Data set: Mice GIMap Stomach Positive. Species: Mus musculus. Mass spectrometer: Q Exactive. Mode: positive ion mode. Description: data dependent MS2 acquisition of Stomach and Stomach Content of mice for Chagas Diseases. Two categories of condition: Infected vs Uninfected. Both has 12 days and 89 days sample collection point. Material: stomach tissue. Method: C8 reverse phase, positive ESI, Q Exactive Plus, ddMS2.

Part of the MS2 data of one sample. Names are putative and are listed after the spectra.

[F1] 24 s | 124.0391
(53.039; 0.01) C4H5+ (loss of C2HNO2), (68.050; 0.01) C4H6N+ (loss of C2O2), (78.034; 0.01) C5H4N+ (loss of CH2O2), (80.049; 0.11) C5H6N+ (loss of CO2), (81.053; 0.04), (96.044; 0.12) C5H6NO+ (loss of CO), (96.080; 0.01), (97.048; 0.01), (112.039; 0.01), (124.039; 1.00) C6H6NO2+ precursor
[F2] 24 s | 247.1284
(55.055; 0.05) C4H7+, (69.070; 0.05) C5H9+, (70.065; 0.42) C4H8N+, (72.081; 0.54) C4H10N+, (84.044; 0.22) C4H6NO+, (86.096; 1.00) C5H12N+, (87.100; 0.03), (98.984; 0.11), (102.055; 0.04) C4H8NO2+, (118.086; 0.09) C5H12NO2+, (130.050; 0.03), (133.061; 0.02), (148.060; 0.09) C5H10NO4+ (loss of C5H9NO), (173.021; 0.03), (183.113; 0.14) C9H15N2O2+ (loss of CH2O2 + H2O), (229.118; 0.14) C10H17N2O4+ (loss of H2O), (247.131; 0.08) C10H19N2O5+ precursor
[F3] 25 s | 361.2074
(56.050; 0.06) C3H6N+, (69.070; 0.03), (70.065; 0.14) C4H8N+, (72.081; 0.13) C4H10N+, (74.060; 0.19) C3H8NO+, (84.044; 0.37) C4H6NO+, (84.081; 0.13) C5H10N+, (86.096; 1.00) C5H12N+, (87.055; 0.06) C3H7N2O+, (88.039; 0.05) C3H6NO2+, (98.024; 0.04) C4H4NO2+, (101.071; 0.08) C4H9N2O+, (129.102; 0.09) C6H13N2O+, (130.050; 0.61) C5H8NO3+, (134.045; 0.03), (138.091; 0.05) C8H12NO+, (141.102; 0.08) C7H13N2O+, (142.122; 0.08) C8H16NO+, (147.076; 0.90) C5H11N2O3+, (152.107; 0.05) C9H14NO+, (155.118; 0.08) C8H15N2O+, (166.086; 0.03), (170.044; 0.07) C7H8NO4+, (183.112; 0.07) C9H15N2O2+, (186.124; 0.07) C8H16N3O2+, (187.144; 0.10) C9H19N2O2+, (200.139; 0.29) C9H18N3O2+, (214.118; 0.03), (215.139; 0.08) C10H19N2O3+, (228.134; 0.15) C10H18N3O3+, (230.114; 0.05) C9H16N3O4+, (231.097; 0.03), (248.124; 0.20) C9H18N3O5+, (258.108; 0.04) C10H16N3O5+, (343.197; 0.10) C15H27N4O5+ (loss of H2O), (361.202; 0.08)
[F4] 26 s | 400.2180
(55.054; 0.04), (70.065; 1.00) C4H8N+, (72.081; 0.47) C4H10N+, (81.033; 0.02), (86.096; 0.14) C5H12N+, (87.055; 0.03), (110.071; 0.03), (124.076; 0.02), (125.071; 0.09) C6H9N2O+, (127.086; 0.03), (132.102; 0.09) C6H14NO2+, (137.046; 0.03), (169.097; 0.05) C8H13N2O2+, (169.133; 0.06) C9H17N2O+, (179.118; 0.02), (184.108; 0.03), (187.107; 0.79) C8H15N2O3+, (189.124; 0.04) C8H17N2O3+, (195.076; 0.05) C9H11N2O3+, (197.092; 0.07) C9H13N2O3+, (206.128; 0.05) C11H16N3O+, (212.103; 0.06) C9H14N3O3+, (214.118; 0.07) C9H16N3O3+, (250.155; 0.02), (252.134; 0.04) C12H18N3O3+, (267.097; 0.06) C12H15N2O5+, (278.150; 0.02), (286.177; 0.03), (294.145; 0.06) C14H20N3O4+, (311.171; 0.09) C14H23N4O4+ (loss of C3H7NO2), (366.166; 0.03), (383.191; 0.03), (400.217; 0.07) C17H30N5O6+ precursor
[F5] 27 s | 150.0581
(56.050; 1.00) C3H6N+ (loss of C2H6O2S), (61.011; 0.50) C2H5S+ (loss of C3H7NO2), (74.024; 0.06) C2H4NO2+ (loss of C3H8S), (74.060; 0.07) C3H8NO+ (loss of C2H4OS), (84.044; 0.04) C4H6NO+ (loss of CH6OS), (85.028; 0.03) C4H5O2+ (loss of CH7NS), (86.096; 0.03), (87.026; 0.10) C4H7S+ (loss of CH5NO2), (102.055; 0.24) C4H8NO2+ (loss of CH4S), (104.053; 0.75) C4H10NS+ (loss of CH2O2), (105.070; 0.03), (133.032; 0.56) C5H9O2S+ (loss of NH3), (150.057; 0.11) C5H12NO2S+ precursor

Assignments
F1 (124.0391): Putatively nicotinic acid (C6H5NO2, [M+H]+): O=C(O)c1cccnc1 The spectrum does not separate it from Isonicotinic acid (O=C(O)c1ccncc1).
F2 (247.1284): C10H19N2O5+; most likely C10H18N2O5 as [M+H]+. No structure assigned.
Chance of each structure for C10H18N2O5 [M+H]+: Ile-Asp, CCC(C)C(N)C(=O)NC(CC(=O)O)C(=O)O: 14%; Leu-Asp, CC(C)CC(N)C(=O)NC(CC(=O)O)C(=O)O: 12%; Asp-Ile, CCC(C)C(NC(=O)C(N)CC(=O)O)C(=O)O: 3%; none of these: 71%
F3 (361.2074): C15H29N4O6+; most likely C15H28N4O6 as [M+H]+. No structure assigned.
Chance of each structure for C15H28N4O6 [M+H]+: Ile-Thr-Gln, CCC(C)C(N)C(=O)NC(C(=O)NC(CCC(N)=O)C(=O)O)C(C)O: 15%; Leu-Thr-Gln, CC(C)CC(N)C(=O)NC(C(=O)NC(CCC(N)=O)C(=O)O)C(C)O: 4%; none of these: 81%
F4 (400.2180): C17H30N5O6+; most likely C17H29N5O6 as [M+H]+. No structure assigned. (p = 0.94).
Chance of each structure for C17H29N5O6 [M+H]+: CC(NC(=O)C1CCCN1C(=O)C(NC(=O)C(N)CC(N)=O)C(C)C)C(=O)O (in silico): 18%; none of these: 82%
F5 (150.0581): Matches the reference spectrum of Methionine. Formula C5H11NO2S, ion [M+H]+, structure CSCCC(N)C(=O)O.
